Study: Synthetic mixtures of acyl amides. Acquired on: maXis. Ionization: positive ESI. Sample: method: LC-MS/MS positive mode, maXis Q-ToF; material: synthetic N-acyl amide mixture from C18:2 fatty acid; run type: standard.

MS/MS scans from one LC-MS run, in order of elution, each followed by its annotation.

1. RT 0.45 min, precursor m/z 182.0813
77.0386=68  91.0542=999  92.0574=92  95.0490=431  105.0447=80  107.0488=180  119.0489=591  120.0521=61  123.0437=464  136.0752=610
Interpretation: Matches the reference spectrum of Tyrosine. Formula C9H11NO3, ion [M+H]+, structure NC(Cc1ccc(O)cc1)C(=O)O.
Peak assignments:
77.0386 C6H5+ phenyl
91.0542 C7H7+ benzyl/tropylium
95.0490 C6H7O+ (piece *c1ccc(O)cc1)
107.0488 C7H7O+ hydroxybenzyl
119.0489 C8H7O+
123.0437 C7H7O2+
136.0752 C8H10NO+ tyrosine immonium

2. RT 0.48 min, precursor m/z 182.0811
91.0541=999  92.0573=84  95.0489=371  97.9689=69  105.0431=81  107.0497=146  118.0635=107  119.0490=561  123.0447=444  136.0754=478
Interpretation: Tyrosine, C9H11NO3, [M+H]+, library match (level 2). SMILES C(c1ccc(O)cc1)C(N)C(=O)O.
Peak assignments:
91.0541 C7H7+ benzyl/tropylium
95.0489 C6H7O+ (piece *c1ccc(O)cc1)
107.0497 C7H7O+ hydroxybenzyl
119.0490 C8H7O+
123.0447 C7H7O2+
136.0754 C8H10NO+ tyrosine immonium

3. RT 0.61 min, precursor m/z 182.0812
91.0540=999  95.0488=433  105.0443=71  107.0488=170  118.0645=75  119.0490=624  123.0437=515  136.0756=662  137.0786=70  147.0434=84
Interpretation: Level 2: Tyrosine | C9H11NO3 | [M+H]+ | NC(Cc1ccc(O)cc1)C(=O)O.
Peak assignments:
91.0540 C7H7+ benzyl/tropylium
95.0488 C6H7O+ (piece *c1ccc(O)cc1)
107.0488 C7H7O+ hydroxybenzyl
118.0645 C8H8N+
119.0490 C8H7O+
123.0437 C7H7O2+
136.0756 C8H10NO+ tyrosine immonium
147.0434 C9H7O2+

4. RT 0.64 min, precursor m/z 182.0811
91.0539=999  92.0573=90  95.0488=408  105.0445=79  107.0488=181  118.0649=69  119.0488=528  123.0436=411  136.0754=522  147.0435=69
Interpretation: [M+H]+, C9H11NO3, NC(Cc1ccc(O)cc1)C(=O)O, Tyrosine [level 2].
Peak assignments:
91.0539 C7H7+ benzyl/tropylium
95.0488 C6H7O+ (piece *c1ccc(O)cc1)
107.0488 C7H7O+ hydroxybenzyl
118.0649 C8H8N+
119.0488 C8H7O+
123.0436 C7H7O2+
136.0754 C8H10NO+ tyrosine immonium
147.0435 C9H7O2+

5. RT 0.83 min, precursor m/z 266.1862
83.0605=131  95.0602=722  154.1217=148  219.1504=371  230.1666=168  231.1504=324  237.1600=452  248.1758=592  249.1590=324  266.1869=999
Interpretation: Formula only (level 4): C14H23N3O2, [M+H]+.
Peak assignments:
83.0605 C4H7N2+
95.0602 C5H7N2+
154.1217 C9H16NO+
237.1600 C13H21N2O2+
248.1758 C14H22N3O+
249.1590 C14H21N2O2+
266.1869 C14H24N3O2+ (precursor)

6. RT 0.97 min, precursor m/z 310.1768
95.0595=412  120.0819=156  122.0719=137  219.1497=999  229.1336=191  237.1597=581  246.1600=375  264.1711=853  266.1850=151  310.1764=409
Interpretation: C15H24N3O4+; most likely C15H23N3O4 as [M+H]+. No structure assigned. Likely class: Carboxylic acids and derivatives. Estimated probability 0.92.
Possible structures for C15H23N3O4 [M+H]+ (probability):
O=C(O)CCCCCCCC1NC(C(=O)O)Cc2[nH]cnc21 (in silico), p=0.13
NC(Cc1nc[nH]c1CC=CCCCCCC(=O)O)C(=O)O (in silico), p=0.03
other, p=0.84
Peak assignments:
95.0595 C5H7N2+
122.0719 C6H8N3+
219.1497 C13H19N2O+
229.1336 C14H17N2O+
237.1597 C13H21N2O2+
246.1600 C14H20N3O+
264.1711 C14H22N3O2+
266.1850 C14H24N3O2+
310.1764 C15H24N3O4+ (precursor)

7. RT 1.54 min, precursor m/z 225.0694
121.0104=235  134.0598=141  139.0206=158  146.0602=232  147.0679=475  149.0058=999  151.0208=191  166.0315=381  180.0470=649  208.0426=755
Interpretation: C10H13N2O2S+; most likely C10H12N2O2S as [M+H]+. No structure assigned. Estimated probability 0.93.
Possible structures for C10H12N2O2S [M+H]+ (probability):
NCCc1cc(O)c2c(c1)SCC(=O)N2 (in silico), p=0.06
NCCc1cc(O)c2c(c1)SC(=O)CN2 (in silico), p=0.04
NCCc1ccc(O)c2c1SC(C=O)N2, p=0.03
NCCc1ccc(O)c2c1SCC(=O)N2 (in silico), p=0.03
other, p=0.84
Peak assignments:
121.0104 C7H5S+
134.0598 C8H8NO+
139.0206 C7H7OS+
146.0602 C9H8NO+
147.0679 C9H9NO+•
149.0058 C8H5OS+
151.0208 C8H7OS+
166.0315 C8H8NOS+
180.0470 C9H10NOS+
208.0426 C10H10NO2S+

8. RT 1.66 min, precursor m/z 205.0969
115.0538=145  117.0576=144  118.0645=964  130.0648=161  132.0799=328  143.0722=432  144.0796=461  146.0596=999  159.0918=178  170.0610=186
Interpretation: [M+H]+, C11H12N2O2, NC(Cc1c[nH]c2ccccc12)C(=O)O, Tryptophan [level 2].
Peak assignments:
115.0538 C9H7+
117.0576 C8H7N+•
118.0645 C8H8N+ (piece *c1c[nH]c2ccccc12)
130.0648 C9H8N+ indolylmethyl (quinolinium)
132.0799 C9H10N+ (piece *Cc1c[nH]c2ccccc12)
143.0722 C10H9N+•
144.0796 C10H10N+
146.0596 C9H8NO+
159.0918 C10H11N2+ tryptophan immonium

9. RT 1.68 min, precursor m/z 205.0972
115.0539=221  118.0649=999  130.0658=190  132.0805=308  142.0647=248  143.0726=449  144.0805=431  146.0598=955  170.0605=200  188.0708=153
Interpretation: [M+H]+, C11H12N2O2, NC(Cc1c[nH]c2ccccc12)C(=O)O, Tryptophan [level 2].
Peak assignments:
115.0539 C9H7+
118.0649 C8H8N+ (piece *c1c[nH]c2ccccc12)
130.0658 C9H8N+ indolylmethyl (quinolinium)
132.0805 C9H10N+ (piece *Cc1c[nH]c2ccccc12)
142.0647 C10H8N+
143.0726 C10H9N+•
144.0805 C10H10N+
146.0598 C9H8NO+
170.0605 C11H8NO+
188.0708 C11H10NO2+

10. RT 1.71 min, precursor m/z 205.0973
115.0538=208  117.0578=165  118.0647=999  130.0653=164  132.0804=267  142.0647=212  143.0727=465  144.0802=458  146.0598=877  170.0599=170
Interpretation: C11H12N2O2, seen as [M+H]+. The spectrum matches Tryptophan, NC(Cc1c[nH]c2ccccc12)C(=O)O (MSI level 2).
Peak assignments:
115.0538 C9H7+
117.0578 C8H7N+•
118.0647 C8H8N+ (piece *c1c[nH]c2ccccc12)
130.0653 C9H8N+ indolylmethyl (quinolinium)
132.0804 C9H10N+ (piece *Cc1c[nH]c2ccccc12)
142.0647 C10H8N+
143.0727 C10H9N+•
144.0802 C10H10N+
146.0598 C9H8NO+
170.0599 C11H8NO+

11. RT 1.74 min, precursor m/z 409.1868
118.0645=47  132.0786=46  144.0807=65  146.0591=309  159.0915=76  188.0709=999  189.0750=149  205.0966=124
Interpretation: Composition C22H25N4O4+; not identified further. Estimated probability 0.99.
Possible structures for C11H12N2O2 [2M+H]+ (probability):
Tryptophan, NC(Cc1c[nH]c2ccccc12)C(=O)O, p=0.30
other, p=0.70
Peak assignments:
118.0645 C8H8N+
144.0807 C10H10N+
146.0591 C9H8NO+
159.0915 C10H11N2+
188.0709 C11H10NO2+
205.0966 C11H13N2O2+

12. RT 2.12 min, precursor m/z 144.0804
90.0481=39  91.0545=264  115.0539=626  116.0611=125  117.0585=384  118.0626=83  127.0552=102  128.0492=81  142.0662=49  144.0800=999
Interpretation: Composition C10H10N+; not identified further. Estimated probability 1.00.
Peak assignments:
91.0545 C7H7+
115.0539 C9H7+
116.0611 C9H8+•
128.0492 C9H6N+
144.0800 C10H10N+ (precursor)

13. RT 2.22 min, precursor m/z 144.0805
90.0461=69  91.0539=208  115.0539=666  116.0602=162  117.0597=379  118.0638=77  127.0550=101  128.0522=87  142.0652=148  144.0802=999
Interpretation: Composition C10H10N+; not identified further. Estimated probability 1.00.
Peak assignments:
90.0461 C7H6+•
91.0539 C7H7+
115.0539 C9H7+
127.0550 C10H7+
144.0802 C10H10N+ (precursor)

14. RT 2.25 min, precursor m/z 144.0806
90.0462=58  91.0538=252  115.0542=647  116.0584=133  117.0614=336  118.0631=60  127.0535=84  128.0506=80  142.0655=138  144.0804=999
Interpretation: Composition C10H10N+; not identified further. Estimated probability 1.00.
Peak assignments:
91.0538 C7H7+
115.0542 C9H7+
127.0535 C10H7+
144.0804 C10H10N+ (precursor)

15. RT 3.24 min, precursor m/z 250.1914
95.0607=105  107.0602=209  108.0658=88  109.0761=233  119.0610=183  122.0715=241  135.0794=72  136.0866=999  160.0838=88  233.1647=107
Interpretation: C14H24N3O+; most likely C14H23N3O as [M+H]+. No structure assigned. Estimated probability 0.81.
Peak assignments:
95.0607 C5H7N2+
107.0602 C6H7N2+
109.0761 C6H9N2+
119.0610 C7H7N2+
122.0715 C6H8N3+
135.0794 C9H11O+
136.0866 C7H10N3+
233.1647 C14H21N2O+

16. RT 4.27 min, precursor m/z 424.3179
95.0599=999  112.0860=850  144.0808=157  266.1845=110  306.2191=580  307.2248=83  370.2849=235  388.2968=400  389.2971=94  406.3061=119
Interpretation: C23H42N3O4+; most likely C23H41N3O4 as [M+H]+. No structure assigned. Estimated probability 0.96.
Peak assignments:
95.0599 C5H7N2+
112.0860 C5H10N3+
144.0808 C10H10N+
306.2191 C19H30O3+•
370.2849 C23H36N3O+
388.2968 C23H38N3O2+
406.3061 C23H40N3O3+

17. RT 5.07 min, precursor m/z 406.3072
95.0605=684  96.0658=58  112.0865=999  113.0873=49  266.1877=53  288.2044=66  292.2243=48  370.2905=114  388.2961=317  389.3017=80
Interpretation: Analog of FA 16:1 amide of histamine; mass difference +58.0055, +C2H2O2. So [M+H]+ of C23H39N3O3. Treat the relationship as a lead only.
Peak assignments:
95.0605 C5H7N2+
112.0865 C5H10N3+
388.2961 C23H38N3O2+

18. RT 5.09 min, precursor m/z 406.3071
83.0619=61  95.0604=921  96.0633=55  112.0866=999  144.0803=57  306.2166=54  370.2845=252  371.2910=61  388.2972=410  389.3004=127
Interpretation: C23H40N3O3+; most likely C23H39N3O3 as [M+H]+. No structure assigned. Likely class: Fatty Acyls. Estimated probability 0.94.
Peak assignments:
95.0604 C5H7N2+
112.0866 C5H10N3+
144.0803 C10H10N+
306.2166 C17H28N3O2+
370.2845 C23H36N3O+

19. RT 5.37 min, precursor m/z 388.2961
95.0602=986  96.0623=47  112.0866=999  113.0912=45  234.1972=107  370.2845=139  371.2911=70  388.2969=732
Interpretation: Composition C23H38N3O2+; not identified further. Estimated probability 0.99.
Peak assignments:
95.0602 C5H7N2+
112.0866 C5H10N3+
370.2845 C23H36N3O+
388.2969 C23H38N3O2+ (precursor)

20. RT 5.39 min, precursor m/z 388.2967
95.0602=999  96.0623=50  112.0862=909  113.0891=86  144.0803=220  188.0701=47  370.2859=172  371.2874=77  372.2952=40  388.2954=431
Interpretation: Composition C23H38N3O2+; not identified further. Estimated probability 0.99.
Peak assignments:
95.0602 C5H7N2+
112.0862 C5H10N3+
144.0803 C10H10N+
188.0701 C11H10NO2+
370.2859 C23H36N3O+
388.2954 C23H38N3O2+ (precursor)
